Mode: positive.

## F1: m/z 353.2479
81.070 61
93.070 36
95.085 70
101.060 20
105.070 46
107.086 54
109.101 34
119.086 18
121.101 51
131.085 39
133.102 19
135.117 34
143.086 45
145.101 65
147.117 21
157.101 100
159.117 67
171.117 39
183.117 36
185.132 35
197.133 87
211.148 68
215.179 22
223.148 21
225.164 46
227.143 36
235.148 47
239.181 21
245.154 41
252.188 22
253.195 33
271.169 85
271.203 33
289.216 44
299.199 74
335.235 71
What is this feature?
The ion is C24H33O2+. Class: Steroids and steroid derivatives. (p = 0.99). RT = 288 s.
Peaks:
- 81.070 C6H9+
- 93.070 C7H9+
- 95.085 C7H11+
- 101.060 C5H9O2+
- 105.070 C8H9+
- 107.086 C8H11+
- 109.101 C8H13+
- 119.086 C9H11+
- 121.101 C9H13+
- 131.085 C10H11+
- 133.102 C10H13+
- 135.117 C10H15+
- 143.086 C11H11+
- 145.101 C11H13+
- 147.117 C11H15+
- 157.101 C12H13+
- 159.117 C12H15+
- 171.117 C13H15+
- 183.117 C14H15+
- 185.132 C14H17+
- 197.133 C15H17+
- 211.148 C16H19+
- 215.179 C16H23+
- 223.148 C17H19+
- 225.164 C17H21+
- 227.143 C16H19O+
- 235.148 C18H19+
- 245.154 C16H21O2+
- 252.188 C19H24+•
- 253.195 C19H25+
- 271.169 C18H23O2+
- 289.216 C19H29O2+
- 299.199 C20H27O2+

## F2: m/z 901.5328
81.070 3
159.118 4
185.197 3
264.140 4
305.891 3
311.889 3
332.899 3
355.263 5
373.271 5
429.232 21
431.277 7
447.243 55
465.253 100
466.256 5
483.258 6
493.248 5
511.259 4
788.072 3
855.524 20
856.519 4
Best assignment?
No annotation. RT = 284 s

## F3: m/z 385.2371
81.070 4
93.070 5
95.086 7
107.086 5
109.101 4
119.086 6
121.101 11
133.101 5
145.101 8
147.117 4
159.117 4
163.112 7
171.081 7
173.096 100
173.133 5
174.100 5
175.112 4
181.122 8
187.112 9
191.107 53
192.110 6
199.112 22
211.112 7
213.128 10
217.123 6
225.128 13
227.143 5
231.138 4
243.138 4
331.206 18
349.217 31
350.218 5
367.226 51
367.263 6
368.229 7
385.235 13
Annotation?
The ion is C24H33O4+. Class: Steroids and steroid derivatives. (p = 0.98). RT = 285 s.
Ranked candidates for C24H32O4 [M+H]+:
- 17% 12alpha-Hydroxy-3-oxochola-1,4,6-trien-24-oic Acid, CC(CCC(=O)O)C1CCC2C3C=CC4=CC(=O)C=CC4(C)C3CC(O)C12C
- 83% other
Peaks:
- 93.070 C7H9+
- 95.086 C7H11+
- 107.086 C8H11+
- 109.101 C8H13+
- 119.086 C9H11+
- 121.101 C9H13+
- 133.101 C10H13+
- 145.101 C11H13+
- 163.112 C11H15O+
- 171.081 C12H11O+
- 173.096 C12H13O+
- 173.133 C13H17+
- 175.112 C12H15O+
- 181.122 C11H17O2+
- 187.112 C13H15O+
- 191.107 C12H15O2+
- 199.112 C14H15O+
- 211.112 C15H15O+
- 213.128 C15H17O+
- 217.123 C14H17O2+
- 225.128 C16H17O+
- 227.143 C16H19O+
- 231.138 C15H19O2+
- 243.138 C16H19O2+
- 331.206 C24H27O+
- 349.217 C24H29O2+
- 367.226 C24H31O3+
- 385.235 precursor

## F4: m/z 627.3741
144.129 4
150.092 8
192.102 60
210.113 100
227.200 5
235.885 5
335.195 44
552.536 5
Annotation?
Not annotated. RT = 290 s

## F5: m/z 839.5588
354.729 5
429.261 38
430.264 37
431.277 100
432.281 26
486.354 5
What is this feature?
The ion is C48H80NaO10+. (p = 1.00). RT = 288 s.
Peaks:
- 429.261 C24H38NaO5+
- 431.277 C24H40NaO5+

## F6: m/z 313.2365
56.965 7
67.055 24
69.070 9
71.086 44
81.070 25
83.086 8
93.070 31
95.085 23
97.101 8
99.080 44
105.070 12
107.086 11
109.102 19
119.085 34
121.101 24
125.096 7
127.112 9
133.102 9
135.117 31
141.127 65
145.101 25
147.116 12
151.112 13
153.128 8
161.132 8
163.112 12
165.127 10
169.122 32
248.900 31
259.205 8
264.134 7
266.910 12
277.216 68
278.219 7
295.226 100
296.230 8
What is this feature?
The ion is C18H33O4+. (p = 1.00). RT = 287 s.
Peaks:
- 67.055 C5H7+
- 69.070 C5H9+
- 71.086 C5H11+
- 81.070 C6H9+
- 83.086 C6H11+
- 93.070 C7H9+
- 95.085 C7H11+
- 97.101 C7H13+
- 99.080 C6H11O+
- 105.070 C8H9+
- 107.086 C8H11+
- 109.102 C8H13+
- 119.085 C9H11+
- 121.101 C9H13+
- 125.096 C8H13O+
- 127.112 C8H15O+
- 133.102 C10H13+
- 135.117 C10H15+
- 141.127 C9H17O+
- 145.101 C11H13+
- 147.116 C11H15+
- 151.112 C10H15O+
- 153.128 C10H17O+
- 161.132 C12H17+
- 163.112 C11H15O+
- 165.127 C11H17O+
- 169.122 C10H17O2+
- 259.205 C18H27O+
- 277.216 C18H29O2+
- 295.226 C18H31O3+

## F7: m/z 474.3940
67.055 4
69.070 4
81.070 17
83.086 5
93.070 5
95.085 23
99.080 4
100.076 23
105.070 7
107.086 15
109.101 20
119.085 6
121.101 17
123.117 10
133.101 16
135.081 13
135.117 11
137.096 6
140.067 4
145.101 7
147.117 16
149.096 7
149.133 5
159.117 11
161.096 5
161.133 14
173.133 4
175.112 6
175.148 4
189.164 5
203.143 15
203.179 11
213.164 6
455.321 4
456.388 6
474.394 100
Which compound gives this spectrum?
The ion is C30H52NO3+. (p = 1.00). RT = 288 s.
Peaks:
- 67.055 C5H7+
- 69.070 C5H9+
- 81.070 C6H9+
- 83.086 C6H11+
- 93.070 C7H9+
- 95.085 C7H11+
- 99.080 C6H11O+
- 105.070 C8H9+
- 107.086 C8H11+
- 109.101 C8H13+
- 119.085 C9H11+
- 121.101 C9H13+
- 123.117 C9H15+
- 133.101 C10H13+
- 135.081 C9H11O+
- 135.117 C10H15+
- 137.096 C9H13O+
- 145.101 C11H13+
- 147.117 C11H15+
- 149.096 C10H13O+
- 149.133 C11H17+
- 159.117 C12H15+
- 161.096 C11H13O+
- 161.133 C12H17+
- 173.133 C13H17+
- 175.112 C12H15O+
- 175.148 C13H19+
- 189.164 C14H21+
- 203.143 C14H19O+
- 203.179 C15H23+
- 213.164 C16H21+
- 474.394 precursor

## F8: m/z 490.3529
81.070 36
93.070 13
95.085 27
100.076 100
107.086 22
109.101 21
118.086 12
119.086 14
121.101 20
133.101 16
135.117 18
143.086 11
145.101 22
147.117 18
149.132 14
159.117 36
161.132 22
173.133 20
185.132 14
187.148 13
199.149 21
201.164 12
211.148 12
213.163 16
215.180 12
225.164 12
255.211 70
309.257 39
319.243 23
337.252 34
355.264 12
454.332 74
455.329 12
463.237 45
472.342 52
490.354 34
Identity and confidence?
C29H48NO5+; most likely C29H47NO5 as [M+H]+. No structure assigned. Class: Steroids and steroid derivatives. (p = 0.77). RT = 290 s.
Ranked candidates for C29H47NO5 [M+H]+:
- 18% CC(=CCC(=O)NC(C(=O)O)C(C)C)C1CCC2C3C(O)CC4CC(O)CCC4(C)C3CCC12C (in silico)
- 82% other
Peaks:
- 81.070 C6H9+
- 93.070 C7H9+
- 95.085 C7H11+
- 100.076 C5H10NO+
- 107.086 C8H11+
- 109.101 C8H13+
- 118.086 C5H12NO2+
- 119.086 C9H11+
- 121.101 C9H13+
- 133.101 C10H13+
- 135.117 C10H15+
- 143.086 C11H11+
- 145.101 C11H13+
- 147.117 C11H15+
- 149.132 C11H17+
- 159.117 C12H15+
- 161.132 C12H17+
- 173.133 C13H17+
- 185.132 C14H17+
- 187.148 C14H19+
- 199.149 C15H19+
- 201.164 C15H21+
- 211.148 C16H19+
- 213.163 C16H21+
- 215.180 C16H23+
- 225.164 C17H21+
- 255.211 C19H27+
- 309.257 C23H33+
- 355.264 C24H35O2+
- 454.332 C29H44NO3+
- 472.342 C29H46NO4+
- 490.354 precursor

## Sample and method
Sample origin: Rattus norvegicus
Instrument: maXis
Material: feces
Method: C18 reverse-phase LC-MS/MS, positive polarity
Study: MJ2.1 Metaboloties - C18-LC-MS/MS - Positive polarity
